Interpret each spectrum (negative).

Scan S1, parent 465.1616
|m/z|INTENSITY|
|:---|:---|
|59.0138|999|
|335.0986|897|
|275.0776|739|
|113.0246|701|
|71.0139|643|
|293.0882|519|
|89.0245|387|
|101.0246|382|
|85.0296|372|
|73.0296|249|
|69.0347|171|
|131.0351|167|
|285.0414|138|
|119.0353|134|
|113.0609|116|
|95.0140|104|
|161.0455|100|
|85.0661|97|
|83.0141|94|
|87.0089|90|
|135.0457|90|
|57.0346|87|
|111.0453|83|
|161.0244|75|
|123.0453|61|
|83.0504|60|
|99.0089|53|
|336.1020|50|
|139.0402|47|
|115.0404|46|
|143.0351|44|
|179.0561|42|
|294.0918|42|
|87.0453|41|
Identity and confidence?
Ion formula probably C19H29O13-. CE 27.5.
Peak formulas, by exact mass: 57.0346 = C3H5O- | 59.0138 = C2H3O2- | 69.0347 = C4H5O- | 71.0139 = C3H3O2- | 73.0296 = C3H5O2- | 83.0141 = C4H3O2- | 83.0504 = C5H7O- | 85.0296 = C4H5O2- | 85.0661 = C5H9O- | 87.0089 = C3H3O3- | 87.0453 = C4H7O2- | 89.0245 = C3H5O3- | 95.0140 = C5H3O2- | 99.0089 = C4H3O3- | 101.0246 = C4H5O3- | 111.0453 = C6H7O2- | 113.0246 = C5H5O3- | 113.0609 = C6H9O2- | 115.0404 = C5H7O3- | 119.0353 = C4H7O4- | 123.0453 = C7H7O2- | 131.0351 = C5H7O4- | 135.0457 = C8H7O2- | 139.0402 = C7H7O3- | 143.0351 = C6H7O4- | 161.0244 = C9H5O3- | 161.0455 = C6H9O5- | 179.0561 = C6H11O6- | 275.0776 = C11H15O8- | 293.0882 = C11H17O9- | 335.0986 = C13H19O10-

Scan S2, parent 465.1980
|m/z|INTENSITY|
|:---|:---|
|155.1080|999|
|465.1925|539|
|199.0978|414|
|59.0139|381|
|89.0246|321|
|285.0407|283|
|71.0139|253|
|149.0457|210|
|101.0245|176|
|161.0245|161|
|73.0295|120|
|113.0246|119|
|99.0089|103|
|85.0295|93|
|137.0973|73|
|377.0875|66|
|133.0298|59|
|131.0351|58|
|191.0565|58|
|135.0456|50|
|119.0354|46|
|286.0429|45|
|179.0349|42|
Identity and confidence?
No confident match or formula. CE 27.5.

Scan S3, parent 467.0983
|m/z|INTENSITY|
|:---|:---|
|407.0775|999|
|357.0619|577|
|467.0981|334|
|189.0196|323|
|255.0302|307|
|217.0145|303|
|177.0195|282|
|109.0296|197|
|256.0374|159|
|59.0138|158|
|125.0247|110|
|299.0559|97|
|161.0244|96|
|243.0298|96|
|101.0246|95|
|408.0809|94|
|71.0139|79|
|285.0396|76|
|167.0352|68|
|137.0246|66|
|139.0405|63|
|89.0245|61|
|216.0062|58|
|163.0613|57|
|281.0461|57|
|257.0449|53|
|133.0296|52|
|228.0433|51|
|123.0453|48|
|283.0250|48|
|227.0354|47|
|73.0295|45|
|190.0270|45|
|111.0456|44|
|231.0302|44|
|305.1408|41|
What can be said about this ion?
Ion formula C24H19O10-; adduct and structure open. CE 27.5.
Peak formulas, by exact mass: 59.0138 = C2H3O2- | 71.0139 = C3H3O2- | 73.0295 = C3H5O2- | 89.0245 = C3H5O3- | 101.0246 = C4H5O3- | 109.0296 = C6H5O2- | 111.0456 = C6H7O2- | 123.0453 = C7H7O2- | 125.0247 = C6H5O3- | 133.0296 = C8H5O2- | 137.0246 = C7H5O3- | 139.0405 = C7H7O3- | 161.0244 = C9H5O3- | 167.0352 = C8H7O4- | 177.0195 = C9H5O4- | 227.0354 = C13H7O4- | 231.0302 = C12H7O5- | 243.0298 = C13H7O5- | 256.0374 = C14H8O5-• | 257.0449 = C14H9O5- | 281.0461 = C16H9O5- | 285.0396 = C15H9O6- | 299.0559 = C16H11O6- | 357.0619 = C18H13O8- | 407.0775 = C22H15O8- (loss of C2H4O2) | 467.0981 = precursor

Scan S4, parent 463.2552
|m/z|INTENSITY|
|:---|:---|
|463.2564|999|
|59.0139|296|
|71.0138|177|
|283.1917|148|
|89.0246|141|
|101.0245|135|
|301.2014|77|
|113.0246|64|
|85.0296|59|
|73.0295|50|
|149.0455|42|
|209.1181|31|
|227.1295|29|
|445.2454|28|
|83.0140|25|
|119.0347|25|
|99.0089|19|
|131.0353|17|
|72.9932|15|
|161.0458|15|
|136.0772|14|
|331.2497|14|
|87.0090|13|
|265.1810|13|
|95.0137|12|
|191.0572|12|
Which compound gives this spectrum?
Ion C22H39O10-, likely [M-H]- of C22H40O10; structure open. CE 27.5.
Peak formulas, by exact mass: 59.0139 = C2H3O2- | 71.0138 = C3H3O2- | 72.9932 = C2HO3- | 73.0295 = C3H5O2- | 83.0140 = C4H3O2- | 85.0296 = C4H5O2- | 87.0090 = C3H3O3- | 89.0246 = C3H5O3- | 95.0137 = C5H3O2- | 99.0089 = C4H3O3- | 101.0245 = C4H5O3- | 113.0246 = C5H5O3- | 119.0347 = C4H7O4- | 131.0353 = C5H7O4- | 149.0455 = C5H9O5- | 161.0458 = C6H9O5- | 191.0572 = C7H11O6- | 209.1181 = C12H17O3- | 227.1295 = C12H19O4- | 265.1810 = C16H25O3- | 283.1917 = C16H27O4- | 301.2014 = C16H29O5- | 331.2497 = C18H35O5- | 445.2454 = C22H37O9- (loss of H2O) | 463.2564 = precursor

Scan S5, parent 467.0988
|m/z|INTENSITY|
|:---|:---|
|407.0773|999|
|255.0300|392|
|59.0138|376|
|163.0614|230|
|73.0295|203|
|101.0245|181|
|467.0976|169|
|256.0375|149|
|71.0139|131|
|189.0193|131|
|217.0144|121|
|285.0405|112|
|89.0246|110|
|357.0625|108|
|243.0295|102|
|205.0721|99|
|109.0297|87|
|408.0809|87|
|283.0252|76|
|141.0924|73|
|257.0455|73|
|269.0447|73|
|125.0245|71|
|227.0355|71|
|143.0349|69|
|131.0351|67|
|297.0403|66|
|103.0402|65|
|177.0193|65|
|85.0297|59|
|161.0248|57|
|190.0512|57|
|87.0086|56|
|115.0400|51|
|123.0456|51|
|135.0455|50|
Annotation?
Ion formula C24H19O10-; adduct and structure open. CE 27.5.
Peak formulas, by exact mass: 59.0138 = C2H3O2- | 71.0139 = C3H3O2- | 73.0295 = C3H5O2- | 85.0297 = C4H5O2- | 87.0086 = C3H3O3- | 89.0246 = C3H5O3- | 101.0245 = C4H5O3- | 103.0402 = C4H7O3- | 109.0297 = C6H5O2- | 115.0400 = C5H7O3- | 123.0456 = C7H7O2- | 125.0245 = C6H5O3- | 131.0351 = C5H7O4- | 135.0455 = C8H7O2- | 143.0349 = C6H7O4- | 161.0248 = C9H5O3- | 177.0193 = C9H5O4- | 227.0355 = C13H7O4- | 243.0295 = C13H7O5- | 256.0375 = C14H8O5-• | 257.0455 = C14H9O5- | 269.0447 = C15H9O5- | 285.0405 = C15H9O6- | 297.0403 = C16H9O6- | 357.0625 = C18H13O8- | 407.0773 = C22H15O8- (loss of C2H4O2) | 467.0976 = precursor

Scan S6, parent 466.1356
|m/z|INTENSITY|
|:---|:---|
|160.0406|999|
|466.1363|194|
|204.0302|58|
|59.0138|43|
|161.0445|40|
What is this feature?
Ion C21H24NO11-, likely [M-H]- of C21H25NO11; structure open. CE 27.5.
Peak formulas, by exact mass: 59.0138 = C2H3O2- | 160.0406 = C9H6NO2- | 204.0302 = C10H6NO4- | 466.1363 = precursor

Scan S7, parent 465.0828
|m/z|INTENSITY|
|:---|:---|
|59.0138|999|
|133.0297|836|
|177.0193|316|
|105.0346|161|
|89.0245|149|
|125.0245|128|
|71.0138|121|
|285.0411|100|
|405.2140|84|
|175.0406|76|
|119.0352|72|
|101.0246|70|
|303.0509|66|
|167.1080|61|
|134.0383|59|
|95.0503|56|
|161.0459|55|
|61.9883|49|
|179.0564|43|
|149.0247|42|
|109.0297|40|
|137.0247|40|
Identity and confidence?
Level 4: C24H18O10 | [M-H]-. CE 27.5.
Peak formulas, by exact mass: 59.0138 = C2H3O2- | 71.0138 = C3H3O2- | 89.0245 = C3H5O3- | 95.0503 = C6H7O- | 101.0246 = C4H5O3- | 105.0346 = C7H5O- | 109.0297 = C6H5O2- | 119.0352 = C4H7O4- | 125.0245 = C6H5O3- | 133.0297 = C8H5O2- | 137.0247 = C7H5O3- | 149.0247 = C8H5O3- | 175.0406 = C10H7O3- | 177.0193 = C9H5O4- | 285.0411 = C15H9O6- | 303.0509 = C15H11O7-

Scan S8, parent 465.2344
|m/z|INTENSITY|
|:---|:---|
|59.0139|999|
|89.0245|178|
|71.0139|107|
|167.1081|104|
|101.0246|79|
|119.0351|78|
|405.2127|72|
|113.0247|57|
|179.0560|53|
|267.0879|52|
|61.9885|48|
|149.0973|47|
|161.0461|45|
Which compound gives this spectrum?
Level 3: related to the [M+HCOO]- ion of a known compound, CC(O)C=CC1(O)C(C)C(OC2OC(CO)C(O)C(O)C2O)C(O)CC1(C)C, with +CH2 (+14.0157 Da). Likely C20H36O9, observed as [M+HCOO]-. Most simply one more CH2 (methylated form or homolog), position undetermined. The link is tentative. CE 27.5.
Peak formulas, by exact mass: 59.0139 = C2H3O2- | 71.0139 = C3H3O2- | 89.0245 = C3H5O3- | 101.0246 = C4H5O3- | 113.0247 = C5H5O3- | 119.0351 = C4H7O4- | 161.0461 = C6H9O5- | 179.0560 = C6H11O6- | 405.2127 = C19H33O9- (loss of C2H4O2)

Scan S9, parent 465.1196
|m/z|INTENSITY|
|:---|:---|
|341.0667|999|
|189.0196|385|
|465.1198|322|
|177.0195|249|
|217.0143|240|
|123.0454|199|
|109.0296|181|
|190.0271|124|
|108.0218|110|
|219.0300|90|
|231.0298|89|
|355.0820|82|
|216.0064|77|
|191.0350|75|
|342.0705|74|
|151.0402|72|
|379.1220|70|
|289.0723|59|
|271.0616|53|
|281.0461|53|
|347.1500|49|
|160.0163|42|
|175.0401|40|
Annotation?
Ion C25H21O9-, likely [M-H]- of C25H22O9; structure open. CE 27.5.
Peak formulas, by exact mass: 108.0218 = C6H4O2-• | 109.0296 = C6H5O2- | 123.0454 = C7H7O2- | 151.0402 = C8H7O3- | 175.0401 = C10H7O3- | 177.0195 = C9H5O4- | 190.0271 = C10H6O4-• | 191.0350 = C10H7O4- | 219.0300 = C11H7O5- | 231.0298 = C12H7O5- | 271.0616 = C15H11O5- | 281.0461 = C16H9O5- | 289.0723 = C15H13O6- | 341.0667 = C18H13O7- | 355.0820 = C19H15O7- | 465.1198 = precursor

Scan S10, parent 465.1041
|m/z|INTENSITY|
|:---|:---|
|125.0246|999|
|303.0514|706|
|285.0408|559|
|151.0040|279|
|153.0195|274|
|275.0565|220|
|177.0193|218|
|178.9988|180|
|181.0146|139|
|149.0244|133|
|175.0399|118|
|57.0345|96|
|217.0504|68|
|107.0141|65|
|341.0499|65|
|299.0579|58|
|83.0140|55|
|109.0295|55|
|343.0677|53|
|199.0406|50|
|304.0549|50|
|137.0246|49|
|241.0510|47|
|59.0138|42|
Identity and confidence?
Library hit: Taxifolin 7-glucoside; C21H22O12; [M-H]-; O=C1c2c(O)cc(OC3OC(CO)C(O)C(O)C3O)cc2OC(c2ccc(O)c(O)c2)C1O. Regioisomers cannot be ruled out by MS2. Belongs to Phenylpropanoids and polyketides > Flavonoids. CE 27.5.
Peak formulas, by exact mass: 57.0345 = C3H5O- | 83.0140 = C4H3O2- | 109.0295 = C6H5O2- | 125.0246 = C6H5O3- | 137.0246 = C7H5O3- | 149.0244 = C8H5O3- | 153.0195 = C7H5O4- | 175.0399 = C10H7O3- | 177.0193 = C9H5O4- | 181.0146 = C8H5O5- | 199.0406 = C12H7O3- | 217.0504 = C12H9O4- | 241.0510 = C14H9O4- | 275.0565 = C14H11O6- | 285.0408 = C15H9O6- | 299.0579 = C16H11O6- | 303.0514 = C15H11O7- | 343.0677 = C14H15O10-

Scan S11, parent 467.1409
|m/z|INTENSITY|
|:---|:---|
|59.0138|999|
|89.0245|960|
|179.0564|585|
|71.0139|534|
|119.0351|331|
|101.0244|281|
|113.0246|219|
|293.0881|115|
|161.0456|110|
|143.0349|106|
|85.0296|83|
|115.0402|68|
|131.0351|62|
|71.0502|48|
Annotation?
Ion formula C18H27O14-; adduct and structure open. CE 27.5.
Peak formulas, by exact mass: 59.0138 = C2H3O2- | 71.0139 = C3H3O2- | 71.0502 = C4H7O- | 85.0296 = C4H5O2- | 89.0245 = C3H5O3- | 101.0244 = C4H5O3- | 113.0246 = C5H5O3- | 115.0402 = C5H7O3- | 119.0351 = C4H7O4- | 131.0351 = C5H7O4- | 143.0349 = C6H7O4- | 161.0456 = C6H9O5- | 179.0564 = C6H11O6- | 293.0881 = C11H17O9-

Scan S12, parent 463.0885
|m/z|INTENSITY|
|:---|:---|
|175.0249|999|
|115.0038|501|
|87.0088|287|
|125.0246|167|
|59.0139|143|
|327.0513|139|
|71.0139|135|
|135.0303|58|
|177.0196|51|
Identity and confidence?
Ion C21H19O12-, likely [M-H]- of C21H20O12; structure open. CE 27.5.
Peak formulas, by exact mass: 59.0139 = C2H3O2- | 71.0139 = C3H3O2- | 87.0088 = C3H3O3- | 115.0038 = C4H3O4- | 125.0246 = C6H5O3- | 135.0303 = C4H7O5- | 175.0249 = C6H7O6- | 177.0196 = C9H5O4- | 327.0513 = C17H11O7-

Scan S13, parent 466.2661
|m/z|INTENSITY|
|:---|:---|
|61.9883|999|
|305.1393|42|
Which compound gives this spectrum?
Unknown. CE 27.5.

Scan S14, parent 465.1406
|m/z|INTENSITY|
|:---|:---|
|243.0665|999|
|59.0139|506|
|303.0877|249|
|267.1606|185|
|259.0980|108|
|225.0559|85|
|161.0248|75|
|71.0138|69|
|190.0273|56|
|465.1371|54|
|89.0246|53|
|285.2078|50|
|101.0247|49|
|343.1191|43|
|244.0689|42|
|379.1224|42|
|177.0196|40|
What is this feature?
Ion C22H25O11-, likely [M-H]- of C22H26O11; structure open. Class: Coumarins and derivatives. CE 27.5.
Peak formulas, by exact mass: 59.0139 = C2H3O2- | 71.0138 = C3H3O2- | 89.0246 = C3H5O3- | 101.0247 = C4H5O3- | 161.0248 = C9H5O3- | 177.0196 = C9H5O4- | 225.0559 = C14H9O3- | 243.0665 = C14H11O4- | 259.0980 = C15H15O4- | 303.0877 = C16H15O6- | 343.1191 = C19H19O6- | 465.1371 = precursor

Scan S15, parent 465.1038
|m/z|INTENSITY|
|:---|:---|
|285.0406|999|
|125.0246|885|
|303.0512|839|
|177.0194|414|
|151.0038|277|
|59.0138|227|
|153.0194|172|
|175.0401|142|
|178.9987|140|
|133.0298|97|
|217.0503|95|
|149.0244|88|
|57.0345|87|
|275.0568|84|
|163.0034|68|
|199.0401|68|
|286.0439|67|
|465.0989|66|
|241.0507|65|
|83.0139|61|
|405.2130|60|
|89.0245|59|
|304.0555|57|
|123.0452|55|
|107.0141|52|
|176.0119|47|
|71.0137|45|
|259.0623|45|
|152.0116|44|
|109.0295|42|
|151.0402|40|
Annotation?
[M-H]- of C21H22O12. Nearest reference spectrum Taxifolin 7-glucoside, O=C1c2c(O)cc(OC3OC(CO)C(O)C(O)C3O)cc2OC(c2ccc(O)c(O)c2)C1O; the fit is partial, so an isomer is as likely. Compound class: Phenylpropanoids and polyketides / Flavonoids. CE 27.5.
Peak formulas, by exact mass: 57.0345 = C3H5O- | 83.0139 = C4H3O2- | 109.0295 = C6H5O2- | 123.0452 = C7H7O2- | 125.0246 = C6H5O3- | 149.0244 = C8H5O3- | 151.0402 = C8H7O3- | 153.0194 = C7H5O4- | 175.0401 = C10H7O3- | 177.0194 = C9H5O4- | 199.0401 = C12H7O3- | 217.0503 = C12H9O4- | 241.0507 = C14H9O4- | 259.0623 = C14H11O5- | 275.0568 = C14H11O6- | 285.0406 = C15H9O6- | 303.0512 = C15H11O7- | 465.0989 = precursor

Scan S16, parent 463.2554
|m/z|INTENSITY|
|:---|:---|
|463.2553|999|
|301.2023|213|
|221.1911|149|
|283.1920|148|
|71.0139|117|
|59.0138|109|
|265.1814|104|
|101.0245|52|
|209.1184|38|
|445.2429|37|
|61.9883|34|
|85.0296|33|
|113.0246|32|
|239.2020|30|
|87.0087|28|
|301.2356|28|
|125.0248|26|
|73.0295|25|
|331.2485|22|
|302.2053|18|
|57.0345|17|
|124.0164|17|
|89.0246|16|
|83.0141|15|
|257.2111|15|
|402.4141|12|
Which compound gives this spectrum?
Ion formula C22H39O10-; adduct and structure open. CE 27.5.
Peak formulas, by exact mass: 57.0345 = C3H5O- | 59.0138 = C2H3O2- | 71.0139 = C3H3O2- | 73.0295 = C3H5O2- | 83.0141 = C4H3O2- | 85.0296 = C4H5O2- | 87.0087 = C3H3O3- | 89.0246 = C3H5O3- | 101.0245 = C4H5O3- | 113.0246 = C5H5O3- | 125.0248 = C6H5O3- | 209.1184 = C12H17O3- | 221.1911 = C15H25O- | 239.2020 = C15H27O2- | 265.1814 = C16H25O3- | 283.1920 = C16H27O4- | 301.2023 = C16H29O5- | 331.2485 = C18H35O5- | 445.2429 = C22H37O9- (loss of H2O) | 463.2553 = precursor

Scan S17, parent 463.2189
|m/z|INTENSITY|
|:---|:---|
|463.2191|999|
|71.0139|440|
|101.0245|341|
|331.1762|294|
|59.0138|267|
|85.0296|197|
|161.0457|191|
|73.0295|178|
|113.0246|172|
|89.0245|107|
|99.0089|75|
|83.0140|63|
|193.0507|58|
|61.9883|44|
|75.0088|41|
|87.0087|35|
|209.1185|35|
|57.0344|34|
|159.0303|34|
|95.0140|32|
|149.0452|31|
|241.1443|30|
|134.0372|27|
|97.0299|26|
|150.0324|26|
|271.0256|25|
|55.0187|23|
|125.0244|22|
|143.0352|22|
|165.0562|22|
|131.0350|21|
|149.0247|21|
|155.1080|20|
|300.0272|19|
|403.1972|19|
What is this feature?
Ion formula C21H35O11-; adduct and structure open. Class: Prenol lipids. CE 27.5.
Peak formulas, by exact mass: 55.0187 = C3H3O- | 57.0344 = C3H5O- | 59.0138 = C2H3O2- | 71.0139 = C3H3O2- | 73.0295 = C3H5O2- | 75.0088 = C2H3O3- | 83.0140 = C4H3O2- | 85.0296 = C4H5O2- | 87.0087 = C3H3O3- | 89.0245 = C3H5O3- | 95.0140 = C5H3O2- | 97.0299 = C5H5O2- | 99.0089 = C4H3O3- | 101.0245 = C4H5O3- | 113.0246 = C5H5O3- | 125.0244 = C6H5O3- | 131.0350 = C5H7O4- | 143.0352 = C6H7O4- | 149.0247 = C8H5O3- | 149.0452 = C5H9O5- | 155.1080 = C9H15O2- | 159.0303 = C6H7O5- | 161.0457 = C6H9O5- | 165.0562 = C9H9O3- | 193.0507 = C10H9O4- | 209.1185 = C12H17O3- | 241.1443 = C13H21O4- | 331.1762 = C16H27O7- | 403.1972 = C19H31O9- (loss of C2H4O2) | 463.2191 = precursor

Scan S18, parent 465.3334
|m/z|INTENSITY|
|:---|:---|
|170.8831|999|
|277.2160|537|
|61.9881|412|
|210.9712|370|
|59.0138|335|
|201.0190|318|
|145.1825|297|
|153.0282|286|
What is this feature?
No annotation. CE 27.5.

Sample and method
Study organism: Clematis chinensis
Acquired on: Q Exactive
Data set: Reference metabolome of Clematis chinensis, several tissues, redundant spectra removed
